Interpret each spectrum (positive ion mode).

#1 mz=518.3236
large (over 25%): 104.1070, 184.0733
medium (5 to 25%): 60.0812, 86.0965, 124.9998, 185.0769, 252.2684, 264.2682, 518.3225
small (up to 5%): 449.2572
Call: Level 3: LPC 18:3 | C26H48NO7P | [M+H]+. Eluted at 295 s.

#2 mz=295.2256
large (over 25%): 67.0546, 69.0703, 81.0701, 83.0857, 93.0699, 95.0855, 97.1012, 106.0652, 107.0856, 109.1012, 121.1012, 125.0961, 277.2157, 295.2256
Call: The ion is C18H31O3+. Estimated probability 1.00. Eluted at 296 s.

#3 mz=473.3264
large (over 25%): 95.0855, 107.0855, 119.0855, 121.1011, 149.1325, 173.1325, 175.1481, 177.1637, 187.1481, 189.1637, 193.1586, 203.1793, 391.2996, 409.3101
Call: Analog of Platanic acid (CC(=O)C1CCC2(C(=O)O)CCC3(C)C(CCC4C5(C)CCC(O)C(C)(C)C5CCC43C)C12); mass difference +13.9793, +O -H2. So [M+H]+ of C29H44O5. The formula is firmer than the structure. Eluted at 297 s.

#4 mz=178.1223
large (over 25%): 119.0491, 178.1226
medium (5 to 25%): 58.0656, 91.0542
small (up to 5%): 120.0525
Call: The ion is C11H16NO+. Class: Benzene and substituted derivatives. Estimated probability 1.00. Eluted at 293 s.
Candidates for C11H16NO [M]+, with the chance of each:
  0.34 (3-formylphenyl)methyl-trimethylazanium, C[N+](C)(C)Cc1cccc(C=O)c1
  0.27 (2-formylphenyl)methyl-trimethylazanium, C[N+](C)(C)Cc1ccccc1C=O
  0.16 trimethyl(phenacyl)azanium, C[N+](C)(C)CC(=O)c1ccccc1
  0.04 (4-formylphenyl)methyl-trimethylazanium, C[N+](C)(C)Cc1ccc(C=O)cc1
  0.19 not listed

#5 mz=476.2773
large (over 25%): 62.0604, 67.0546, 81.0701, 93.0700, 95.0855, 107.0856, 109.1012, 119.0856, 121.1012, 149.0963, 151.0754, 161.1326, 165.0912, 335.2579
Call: Fragments are those of a lysophosphatidylethanolamine. Mass fits LPE 18:3, C23H42NO7P, as [M+H]+. Eluted at 293 s.

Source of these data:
Species: Mus musculus
Instrument: Q Exactive
Preparation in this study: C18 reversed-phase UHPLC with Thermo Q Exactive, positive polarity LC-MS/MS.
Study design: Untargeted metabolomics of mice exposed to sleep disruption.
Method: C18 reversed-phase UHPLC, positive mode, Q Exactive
Treatment: sleep disruption (group not specified)
Strain: C57BL/6N
Dataset: ONR MouseStudy
